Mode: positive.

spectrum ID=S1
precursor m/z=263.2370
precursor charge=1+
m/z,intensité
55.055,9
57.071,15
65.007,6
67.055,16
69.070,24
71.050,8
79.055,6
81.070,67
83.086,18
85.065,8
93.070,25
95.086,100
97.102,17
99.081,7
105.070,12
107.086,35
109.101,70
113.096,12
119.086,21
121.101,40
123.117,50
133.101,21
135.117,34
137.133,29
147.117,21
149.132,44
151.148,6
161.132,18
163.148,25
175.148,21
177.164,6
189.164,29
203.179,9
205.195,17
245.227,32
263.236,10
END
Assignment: C18H32O2, seen as [M+H-H2O]+: FA 18:2. tR 438 s.
Fragment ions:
- 79.055 C6H7+ (C12H24O lost)
- 81.070 C6H9+ (C12H22O lost)
- 83.086 C6H11+ (C12H20O lost)
- 85.065 C5H9O+ (C13H22 lost)
- 93.070 C7H9+ (C11H22O lost)
- 95.086 C7H11+ (C11H20O lost)
- 97.102 C7H13+ (C11H18O lost)
- 99.081 C6H11O+ (C12H20 lost)
- 105.070 C8H9+ (C10H22O lost)
- 107.086 C8H11+ (C10H20O lost)
- 109.101 C8H13+ (C10H18O lost)
- 113.096 C7H13O+ (C11H18 lost)
- 119.086 C9H11+ (C9H20O lost)
- 123.117 C9H15+ (C9H16O lost)
- 137.133 C10H17+ (C8H14O lost)
- 147.117 C11H15+ (C7H16O lost)
- 149.132 C11H17+ (C7H14O lost)
- 151.148 C11H19+ (C7H12O lost)
- 161.132 C12H17+ (C6H14O lost)
- 163.148 C12H19+ (C6H12O lost)
- 175.148 C13H19+ (C5H12O lost)
- 177.164 C13H21+ (C5H10O lost)
- 189.164 C14H21+ (C4H10O lost)
- 203.179 C15H23+ (C3H8O lost)
- 205.195 C15H25+ (C3H6O lost)
- 245.227 C18H29+ (H2O lost)
- 263.236 C18H31O+ (precursor)

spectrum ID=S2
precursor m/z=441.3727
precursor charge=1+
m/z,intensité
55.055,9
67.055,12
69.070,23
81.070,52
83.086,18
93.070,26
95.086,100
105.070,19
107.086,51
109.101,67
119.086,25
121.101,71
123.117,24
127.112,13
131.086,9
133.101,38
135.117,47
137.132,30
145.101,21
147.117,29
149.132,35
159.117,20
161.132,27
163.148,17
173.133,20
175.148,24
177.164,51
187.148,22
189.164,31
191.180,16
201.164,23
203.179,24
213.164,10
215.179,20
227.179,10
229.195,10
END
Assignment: [M+H]+ of 22-Hydoxy-2-hopen-1-one (C30H48O2); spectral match. CC(C)(O)C1CCC2(C)C1CCC1(C)C2CCC2C3(C)C(=O)C=CC(C)(C)C3CCC21C. tR 443 s.
Fragment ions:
- 67.055 C5H7+
- 69.070 C5H9+
- 81.070 C6H9+
- 83.086 C6H11+
- 93.070 C7H9+
- 95.086 C7H11+
- 105.070 C8H9+
- 107.086 C8H11+
- 109.101 C8H13+
- 119.086 C9H11+
- 123.117 C9H15+
- 137.132 C10H17+
- 145.101 C11H13+
- 147.117 C11H15+
- 149.132 C11H17+
- 159.117 C12H15+
- 161.132 C12H17+
- 163.148 C12H19+
- 173.133 C13H17+
- 175.148 C13H19+
- 177.164 C13H21+
- 187.148 C14H19+
- 189.164 C14H21+
- 191.180 C14H23+
- 201.164 C15H21+
- 203.179 C15H23+
- 213.164 C16H21+
- 215.179 C16H23+

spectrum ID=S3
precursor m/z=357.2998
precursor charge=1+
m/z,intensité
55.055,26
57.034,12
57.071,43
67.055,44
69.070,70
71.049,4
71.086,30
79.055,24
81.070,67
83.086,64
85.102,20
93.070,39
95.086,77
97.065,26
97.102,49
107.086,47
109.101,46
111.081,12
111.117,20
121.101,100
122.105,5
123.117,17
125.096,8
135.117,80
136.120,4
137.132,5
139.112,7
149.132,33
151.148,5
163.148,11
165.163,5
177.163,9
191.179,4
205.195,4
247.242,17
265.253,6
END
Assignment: Lipid MG 18:1 (C21H40O4, [M+H]+), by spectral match. tR 450 s.
Fragment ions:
- 55.055 C4H7+
- 57.034 C3H5O+
- 57.071 C4H9+
- 67.055 C5H7+
- 69.070 C5H9+
- 71.049 C4H7O+
- 71.086 C5H11+
- 79.055 C6H7+
- 81.070 C6H9+
- 83.086 C6H11+
- 85.102 C6H13+
- 93.070 C7H9+
- 95.086 C7H11+
- 97.065 C6H9O+
- 97.102 C7H13+
- 107.086 C8H11+
- 109.101 C8H13+
- 111.081 C7H11O+
- 111.117 C8H15+
- 123.117 C9H15+
- 125.096 C8H13O+
- 137.132 C10H17+
- 139.112 C9H15O+
- 149.132 C11H17+
- 151.148 C11H19+
- 163.148 C12H19+ (C9H22O4 lost)
- 165.163 C12H21+ (C9H20O4 lost)
- 177.163 C13H21+ (C8H20O4 lost)
- 191.179 C14H23+ (C7H18O4 lost)
- 247.242 C18H31+ (C3H10O4 lost)
- 265.253 C18H33O+ (C3H8O3 lost)

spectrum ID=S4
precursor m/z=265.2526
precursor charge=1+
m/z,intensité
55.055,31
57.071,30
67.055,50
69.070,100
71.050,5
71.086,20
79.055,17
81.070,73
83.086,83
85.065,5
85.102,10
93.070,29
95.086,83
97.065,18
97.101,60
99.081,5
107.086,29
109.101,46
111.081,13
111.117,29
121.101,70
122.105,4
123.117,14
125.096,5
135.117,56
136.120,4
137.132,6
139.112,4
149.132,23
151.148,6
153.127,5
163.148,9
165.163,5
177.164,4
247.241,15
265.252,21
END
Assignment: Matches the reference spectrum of FA 18:1: C18H34O2, ion [M+H-H2O]+. tR 450 s.
Fragment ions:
- 55.055 C4H7+
- 57.071 C4H9+
- 67.055 C5H7+ (C13H26O lost)
- 69.070 C5H9+ (C13H24O lost)
- 71.050 C4H7O+ (C14H26 lost)
- 71.086 C5H11+ (C13H22O lost)
- 79.055 C6H7+ (C12H26O lost)
- 81.070 C6H9+ (C12H24O lost)
- 83.086 C6H11+ (C12H22O lost)
- 85.065 C5H9O+ (C13H24 lost)
- 85.102 C6H13+ (C12H20O lost)
- 93.070 C7H9+ (C11H24O lost)
- 95.086 C7H11+ (C11H22O lost)
- 97.065 C6H9O+ (C12H24 lost)
- 97.101 C7H13+ (C11H20O lost)
- 99.081 C6H11O+ (C12H22 lost)
- 107.086 C8H11+ (C10H22O lost)
- 109.101 C8H13+ (C10H20O lost)
- 111.081 C7H11O+ (C11H22 lost)
- 111.117 C8H15+ (C10H18O lost)
- 123.117 C9H15+ (C9H18O lost)
- 125.096 C8H13O+ (C10H20 lost)
- 137.132 C10H17+ (C8H16O lost)
- 139.112 C9H15O+ (C9H18 lost)
- 149.132 C11H17+ (C7H16O lost)
- 151.148 C11H19+ (C7H14O lost)
- 153.127 C10H17O+ (C8H16 lost)
- 163.148 C12H19+ (C6H14O lost)
- 165.163 C12H21+ (C6H12O lost)
- 177.164 C13H21+ (C5H12O lost)
- 247.241 C18H31+ (H2O lost)
- 265.252 C18H33O+ (precursor)

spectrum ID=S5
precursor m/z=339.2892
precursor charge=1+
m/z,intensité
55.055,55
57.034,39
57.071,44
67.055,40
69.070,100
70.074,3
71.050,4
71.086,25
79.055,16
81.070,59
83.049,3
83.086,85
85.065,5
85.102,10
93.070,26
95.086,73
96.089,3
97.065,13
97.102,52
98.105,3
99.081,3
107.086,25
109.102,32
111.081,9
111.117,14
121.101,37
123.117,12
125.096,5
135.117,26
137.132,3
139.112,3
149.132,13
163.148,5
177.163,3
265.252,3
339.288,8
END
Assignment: [M+H-H2O]+ of MG 18:1, C21H40O4; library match, given at the level the spectrum supports. tR 450 s.
Fragment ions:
- 55.055 C4H7+
- 57.034 C3H5O+
- 57.071 C4H9+
- 67.055 C5H7+
- 69.070 C5H9+
- 71.050 C4H7O+
- 71.086 C5H11+
- 79.055 C6H7+
- 81.070 C6H9+
- 83.049 C5H7O+
- 83.086 C6H11+
- 85.065 C5H9O+
- 85.102 C6H13+
- 93.070 C7H9+
- 95.086 C7H11+
- 97.065 C6H9O+
- 97.102 C7H13+
- 99.081 C6H11O+
- 107.086 C8H11+
- 109.102 C8H13+
- 111.081 C7H11O+
- 111.117 C8H15+
- 123.117 C9H15+
- 125.096 C8H13O+
- 137.132 C10H17+
- 139.112 C9H15O+
- 149.132 C11H17+ (C10H22O3 lost)
- 163.148 C12H19+ (C9H20O3 lost)
- 177.163 C13H21+ (C8H18O3 lost)
- 265.252 C18H33O+ (C3H6O2 lost)
- 339.288 C21H39O3+ (precursor)

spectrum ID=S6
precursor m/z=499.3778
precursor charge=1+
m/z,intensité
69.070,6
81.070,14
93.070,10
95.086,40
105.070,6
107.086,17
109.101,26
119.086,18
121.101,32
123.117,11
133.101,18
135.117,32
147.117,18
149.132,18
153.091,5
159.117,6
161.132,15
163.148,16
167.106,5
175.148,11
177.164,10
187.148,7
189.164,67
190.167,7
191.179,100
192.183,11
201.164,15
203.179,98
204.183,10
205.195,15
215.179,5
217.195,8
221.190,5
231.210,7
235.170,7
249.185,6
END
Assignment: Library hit: Ursolic acid 3-acetate; C32H50O4; [M+H]+; CC(=O)OC1CCC2(C)C(CCC3(C)C2CC=C2C4C(C)C(C)CCC4(C(=O)O)CCC23C)C1(C)C. Alternative with the same formula: Oleanolic acid 3-acetate (CC(=O)OC1CCC2(C)C(CCC3(C)C2CC=C2C4CC(C)(C)CCC4(C(=O)O)CCC23C)C1(C)C). tR 460 s.
Fragment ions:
- 69.070 C5H9+
- 81.070 C6H9+
- 93.070 C7H9+
- 95.086 C7H11+
- 105.070 C8H9+
- 107.086 C8H11+
- 109.101 C8H13+
- 119.086 C9H11+
- 123.117 C9H15+
- 147.117 C11H15+
- 149.132 C11H17+
- 153.091 C9H13O2+
- 159.117 C12H15+
- 161.132 C12H17+
- 163.148 C12H19+
- 175.148 C13H19+
- 177.164 C13H21+
- 189.164 C14H21+
- 191.179 C14H23+
- 201.164 C15H21+
- 203.179 C15H23+
- 205.195 C15H25+
- 217.195 C16H25+
- 231.210 C17H27+
- 235.170 C15H23O2+
- 249.185 C16H25O2+

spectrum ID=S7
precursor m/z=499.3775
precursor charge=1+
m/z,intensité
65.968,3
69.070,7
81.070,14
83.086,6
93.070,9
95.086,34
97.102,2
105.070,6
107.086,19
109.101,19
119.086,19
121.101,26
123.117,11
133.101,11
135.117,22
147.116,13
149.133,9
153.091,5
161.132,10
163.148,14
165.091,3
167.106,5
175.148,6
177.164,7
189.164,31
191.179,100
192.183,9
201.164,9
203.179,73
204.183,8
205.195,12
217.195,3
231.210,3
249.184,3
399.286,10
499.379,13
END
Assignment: [M+H]+ of Ursolic acid 3-acetate (C32H50O4); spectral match. CC(=O)OC1CCC2(C)C(CCC3(C)C2CC=C2C4C(C)C(C)CCC4(C(=O)O)CCC23C)C1(C)C The isomer Oleanolic acid 3-acetate (CC(=O)OC1CCC2(C)C(CCC3(C)C2CC=C2C4CC(C)(C)CCC4(C(=O)O)CCC23C)C1(C)C) fits about as well. tR 465 s.
Fragment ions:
- 69.070 C5H9+
- 81.070 C6H9+
- 83.086 C6H11+
- 93.070 C7H9+
- 95.086 C7H11+
- 97.102 C7H13+
- 105.070 C8H9+
- 107.086 C8H11+
- 109.101 C8H13+
- 119.086 C9H11+
- 123.117 C9H15+
- 147.116 C11H15+
- 149.133 C11H17+
- 153.091 C9H13O2+
- 161.132 C12H17+
- 163.148 C12H19+
- 175.148 C13H19+
- 177.164 C13H21+
- 189.164 C14H21+
- 191.179 C14H23+
- 201.164 C15H21+
- 203.179 C15H23+
- 205.195 C15H25+
- 217.195 C16H25+
- 231.210 C17H27+
- 249.184 C16H25O2+
- 499.379 C32H51O4+ (precursor)

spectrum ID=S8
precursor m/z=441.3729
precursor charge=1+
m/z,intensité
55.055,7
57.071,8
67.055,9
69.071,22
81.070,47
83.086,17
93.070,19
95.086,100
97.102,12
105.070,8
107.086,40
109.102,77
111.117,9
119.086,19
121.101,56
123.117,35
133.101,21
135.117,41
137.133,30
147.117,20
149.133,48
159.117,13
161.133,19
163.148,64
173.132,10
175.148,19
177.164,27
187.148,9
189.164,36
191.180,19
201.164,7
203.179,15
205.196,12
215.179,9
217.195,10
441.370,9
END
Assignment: C30H48O2, [M+H]+: 22-Hydoxy-2-hopen-1-one or an isomer (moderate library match). CC(C)(O)C1CCC2(C)C1CCC1(C)C2CCC2C3(C)C(=O)C=CC(C)(C)C3CCC21C. tR 471 s.
Fragment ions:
- 67.055 C5H7+
- 69.071 C5H9+
- 81.070 C6H9+
- 83.086 C6H11+
- 93.070 C7H9+
- 95.086 C7H11+
- 105.070 C8H9+
- 107.086 C8H11+
- 109.102 C8H13+
- 119.086 C9H11+
- 123.117 C9H15+
- 137.133 C10H17+
- 147.117 C11H15+
- 149.133 C11H17+
- 159.117 C12H15+
- 161.133 C12H17+
- 163.148 C12H19+
- 173.132 C13H17+
- 175.148 C13H19+
- 177.164 C13H21+
- 187.148 C14H19+
- 189.164 C14H21+
- 191.180 C14H23+
- 201.164 C15H21+
- 203.179 C15H23+
- 217.195 C16H25+
- 441.370 C30H49O2+ (precursor)

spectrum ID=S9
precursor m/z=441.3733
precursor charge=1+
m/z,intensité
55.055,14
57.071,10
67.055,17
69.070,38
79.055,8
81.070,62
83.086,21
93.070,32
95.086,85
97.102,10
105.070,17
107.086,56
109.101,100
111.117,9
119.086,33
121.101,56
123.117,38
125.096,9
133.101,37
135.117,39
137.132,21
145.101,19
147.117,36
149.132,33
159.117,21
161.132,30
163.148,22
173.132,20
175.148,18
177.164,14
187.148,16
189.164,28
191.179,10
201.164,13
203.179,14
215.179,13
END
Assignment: Putatively Protopanaxatriol (C30H52O4, [M+H-2H2O]+): CC(C)=CCCC(C)(O)C1CCC2(C)C1C(O)CC1C3(C)CCC(O)C(C)(C)C3C(O)CC12C. tR 475 s.
Fragment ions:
- 55.055 C4H7+
- 57.071 C4H9+
- 67.055 C5H7+
- 69.070 C5H9+
- 79.055 C6H7+
- 81.070 C6H9+
- 83.086 C6H11+
- 93.070 C7H9+
- 95.086 C7H11+
- 105.070 C8H9+
- 107.086 C8H11+
- 109.101 C8H13+
- 119.086 C9H11+
- 123.117 C9H15+
- 145.101 C11H13+
- 147.117 C11H15+
- 149.132 C11H17+
- 159.117 C12H15+
- 161.132 C12H17+
- 163.148 C12H19+
- 173.132 C13H17+
- 175.148 C13H19+
- 187.148 C14H19+
- 189.164 C14H21+
- 201.164 C15H21+

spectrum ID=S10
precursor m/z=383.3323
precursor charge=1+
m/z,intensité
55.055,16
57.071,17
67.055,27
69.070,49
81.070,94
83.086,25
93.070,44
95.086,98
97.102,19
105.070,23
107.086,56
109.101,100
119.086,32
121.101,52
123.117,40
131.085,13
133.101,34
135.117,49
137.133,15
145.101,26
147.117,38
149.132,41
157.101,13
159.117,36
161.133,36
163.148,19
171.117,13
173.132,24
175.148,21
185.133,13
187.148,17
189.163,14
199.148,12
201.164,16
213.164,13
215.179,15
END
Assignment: [M+H-H2O]+, C27H44O2, CC(C)C(=O)CCC(C)C1CCC2C3CC=C4CC(O)CCC4(C)C3CCC12C, 24-oxocholesterol (LMST01010133) [level 2]. tR 475 s.
Fragment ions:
- 57.071 C4H9+
- 67.055 C5H7+
- 69.070 C5H9+
- 81.070 C6H9+
- 83.086 C6H11+
- 93.070 C7H9+
- 95.086 C7H11+
- 105.070 C8H9+
- 107.086 C8H11+
- 109.101 C8H13+
- 119.086 C9H11+
- 123.117 C9H15+
- 131.085 C10H11+
- 137.133 C10H17+
- 145.101 C11H13+
- 147.117 C11H15+
- 149.132 C11H17+
- 157.101 C12H13+
- 159.117 C12H15+
- 161.133 C12H17+
- 163.148 C12H19+
- 171.117 C13H15+
- 173.132 C13H17+
- 175.148 C13H19+
- 185.133 C14H17+ (C13H26O lost)
- 187.148 C14H19+ (C13H24O lost)
- 189.163 C14H21+ (C13H22O lost)
- 199.148 C15H19+ (C12H24O lost)
- 201.164 C15H21+ (C12H22O lost)
- 213.164 C16H21+ (C11H22O lost)
- 215.179 C16H23+ (C11H20O lost)

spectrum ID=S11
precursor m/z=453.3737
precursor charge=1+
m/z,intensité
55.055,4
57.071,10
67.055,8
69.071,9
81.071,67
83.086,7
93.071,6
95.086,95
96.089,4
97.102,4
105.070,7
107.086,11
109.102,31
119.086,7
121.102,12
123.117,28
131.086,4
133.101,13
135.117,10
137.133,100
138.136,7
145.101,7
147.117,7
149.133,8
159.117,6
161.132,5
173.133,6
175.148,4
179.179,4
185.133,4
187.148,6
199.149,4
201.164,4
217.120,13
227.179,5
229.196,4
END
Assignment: Unassigned. tR 477 s.

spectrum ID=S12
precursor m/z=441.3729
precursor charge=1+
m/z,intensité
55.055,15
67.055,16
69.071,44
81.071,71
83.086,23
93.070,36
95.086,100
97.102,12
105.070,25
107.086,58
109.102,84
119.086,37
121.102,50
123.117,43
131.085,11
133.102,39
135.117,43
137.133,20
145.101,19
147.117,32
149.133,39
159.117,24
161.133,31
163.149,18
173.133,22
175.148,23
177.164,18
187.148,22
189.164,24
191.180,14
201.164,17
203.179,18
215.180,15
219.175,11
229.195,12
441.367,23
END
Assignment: Neutral formula C30H52O4 ([M+H-2H2O]+); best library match Protopanaxatriol, SMILES CC(C)=CCCC(C)(O)C1CCC2(C)C1C(O)CC1C3(C)CCC(O)C(C)(C)C3C(O)CC12C. tR 478 s.
Fragment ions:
- 55.055 C4H7+
- 67.055 C5H7+
- 69.071 C5H9+
- 81.071 C6H9+
- 83.086 C6H11+
- 93.070 C7H9+
- 95.086 C7H11+
- 105.070 C8H9+
- 107.086 C8H11+
- 109.102 C8H13+
- 119.086 C9H11+
- 123.117 C9H15+
- 131.085 C10H11+
- 145.101 C11H13+
- 147.117 C11H15+
- 149.133 C11H17+
- 159.117 C12H15+
- 161.133 C12H17+
- 163.149 C12H19+
- 173.133 C13H17+
- 175.148 C13H19+
- 187.148 C14H19+
- 189.164 C14H21+
- 201.164 C15H21+

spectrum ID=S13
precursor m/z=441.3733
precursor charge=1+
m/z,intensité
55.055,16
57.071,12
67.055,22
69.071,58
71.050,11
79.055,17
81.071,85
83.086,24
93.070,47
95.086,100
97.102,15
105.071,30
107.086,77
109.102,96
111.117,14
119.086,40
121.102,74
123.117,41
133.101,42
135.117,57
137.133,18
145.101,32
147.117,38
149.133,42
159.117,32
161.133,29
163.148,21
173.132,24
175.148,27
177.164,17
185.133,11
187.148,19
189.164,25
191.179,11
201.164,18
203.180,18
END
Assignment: Protopanaxatriol, C30H52O4, [M+H-2H2O]+, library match (level 2). SMILES C1CC2(C)C(C(O)CC3C4(C)CCC(O)C(C)(C)C4C(O)CC32C)C1C(C)(O)CCC=C(C)C. tR 481 s.
Fragment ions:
- 55.055 C4H7+
- 57.071 C4H9+
- 67.055 C5H7+
- 69.071 C5H9+
- 79.055 C6H7+
- 81.071 C6H9+
- 83.086 C6H11+
- 93.070 C7H9+
- 95.086 C7H11+
- 105.071 C8H9+
- 107.086 C8H11+
- 109.102 C8H13+
- 119.086 C9H11+
- 123.117 C9H15+
- 145.101 C11H13+
- 147.117 C11H15+
- 149.133 C11H17+
- 159.117 C12H15+
- 161.133 C12H17+
- 163.148 C12H19+
- 173.132 C13H17+
- 175.148 C13H19+
- 187.148 C14H19+
- 189.164 C14H21+
- 201.164 C15H21+

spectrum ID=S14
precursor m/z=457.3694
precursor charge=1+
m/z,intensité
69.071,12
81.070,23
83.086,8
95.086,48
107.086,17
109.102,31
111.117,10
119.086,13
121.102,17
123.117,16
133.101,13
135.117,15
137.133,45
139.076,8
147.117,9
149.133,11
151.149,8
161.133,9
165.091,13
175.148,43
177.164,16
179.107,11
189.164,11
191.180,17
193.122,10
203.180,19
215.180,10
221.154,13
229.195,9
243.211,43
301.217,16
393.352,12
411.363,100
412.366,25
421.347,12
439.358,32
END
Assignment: Tentative: Oleanolic acid (C30H48O3, [M+H]+), CC1(C)CCC2(C(=O)O)CCC3(C)C(=CCC4C5(C)CCC(O)C(C)(C)C5CCC43C)C2C1, or a close isomer. Could also be Ursolic acid (CC1CCC2(C(=O)O)CCC3(C)C(=CCC4C5(C)CCC(O)C(C)(C)C5CCC43C)C2C1C). tR 493 s.
Fragment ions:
- 69.071 C5H9+
- 81.070 C6H9+
- 83.086 C6H11+
- 95.086 C7H11+
- 107.086 C8H11+
- 109.102 C8H13+
- 119.086 C9H11+
- 123.117 C9H15+
- 147.117 C11H15+
- 149.133 C11H17+
- 161.133 C12H17+
- 175.148 C13H19+
- 177.164 C13H21+
- 189.164 C14H21+
- 191.180 C14H23+
- 203.180 C15H23+
- 393.352 C29H45+ (CH2O2 + H2O lost)
- 411.363 C29H47O+ (CH2O2 lost)
- 439.358 C30H47O2+ (H2O lost)

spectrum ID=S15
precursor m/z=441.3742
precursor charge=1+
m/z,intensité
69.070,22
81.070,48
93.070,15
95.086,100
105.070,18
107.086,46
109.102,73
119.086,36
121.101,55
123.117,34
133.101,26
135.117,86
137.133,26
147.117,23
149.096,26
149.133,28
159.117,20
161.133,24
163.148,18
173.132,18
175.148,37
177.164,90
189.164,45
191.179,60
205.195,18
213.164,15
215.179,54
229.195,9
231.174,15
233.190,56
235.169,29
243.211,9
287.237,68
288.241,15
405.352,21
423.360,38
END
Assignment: C30H48O2, [M+H]+: 11-oxo-alpha-amyrin or an isomer (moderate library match). CC1CCC2(C)CCC3(C)C(=CC(=O)C4C5(C)CCC(O)C(C)(C)C5CCC43C)C2C1C. tR 496 s.
Fragment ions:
- 69.070 C5H9+
- 81.070 C6H9+
- 93.070 C7H9+
- 95.086 C7H11+
- 107.086 C8H11+
- 109.102 C8H13+
- 119.086 C9H11+
- 123.117 C9H15+
- 137.133 C10H17+
- 147.117 C11H15+
- 149.096 C10H13O+
- 149.133 C11H17+
- 161.133 C12H17+
- 163.148 C12H19+
- 175.148 C13H19+
- 177.164 C13H21+
- 189.164 C14H21+
- 191.179 C14H23+
- 215.179 C16H23+
- 233.190 C16H25O+
- 235.169 C15H23O2+
- 287.237 C20H31O+ (C10H18O lost)

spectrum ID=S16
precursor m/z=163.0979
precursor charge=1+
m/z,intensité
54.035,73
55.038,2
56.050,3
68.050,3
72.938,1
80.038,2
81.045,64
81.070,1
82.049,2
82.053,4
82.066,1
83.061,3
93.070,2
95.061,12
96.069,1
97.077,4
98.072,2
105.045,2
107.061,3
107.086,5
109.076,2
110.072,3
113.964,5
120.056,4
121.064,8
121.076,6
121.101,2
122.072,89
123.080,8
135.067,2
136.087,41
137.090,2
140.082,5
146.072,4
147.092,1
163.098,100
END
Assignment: Unassigned. tR 517 s.

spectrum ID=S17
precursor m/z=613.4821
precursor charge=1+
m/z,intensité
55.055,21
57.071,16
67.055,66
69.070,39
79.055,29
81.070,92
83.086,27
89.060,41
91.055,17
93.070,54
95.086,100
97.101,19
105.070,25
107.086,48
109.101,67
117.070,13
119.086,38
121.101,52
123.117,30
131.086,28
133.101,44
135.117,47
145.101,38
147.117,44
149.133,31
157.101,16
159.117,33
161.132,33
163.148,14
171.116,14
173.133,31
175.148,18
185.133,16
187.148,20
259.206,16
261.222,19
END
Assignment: C39H64O5, seen as [M+H]+: DG 36:6. tR 522 s.
Fragment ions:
- 55.055 C4H7+
- 57.071 C4H9+
- 67.055 C5H7+
- 69.070 C5H9+
- 79.055 C6H7+
- 81.070 C6H9+
- 83.086 C6H11+
- 91.055 C7H7+
- 93.070 C7H9+
- 95.086 C7H11+
- 97.101 C7H13+
- 105.070 C8H9+
- 107.086 C8H11+
- 109.101 C8H13+
- 117.070 C9H9+
- 119.086 C9H11+
- 123.117 C9H15+
- 131.086 C10H11+
- 145.101 C11H13+
- 147.117 C11H15+
- 149.133 C11H17+
- 157.101 C12H13+
- 159.117 C12H15+
- 161.132 C12H17+
- 163.148 C12H19+
- 171.116 C13H15+
- 173.133 C13H17+
- 175.148 C13H19+
- 185.133 C14H17+
- 187.148 C14H19+
- 259.206 C18H27O+
- 261.222 C18H29O+

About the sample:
Organism: Euphorbiaceae
Mass spectrometer: Q-Exactive Plus
Study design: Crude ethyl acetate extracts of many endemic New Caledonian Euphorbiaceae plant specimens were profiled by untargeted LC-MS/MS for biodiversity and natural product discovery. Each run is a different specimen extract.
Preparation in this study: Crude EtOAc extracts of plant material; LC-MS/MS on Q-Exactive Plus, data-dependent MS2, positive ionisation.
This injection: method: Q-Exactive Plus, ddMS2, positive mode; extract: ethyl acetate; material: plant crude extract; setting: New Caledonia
Title: New Caledonian Euphorbiaceae part2
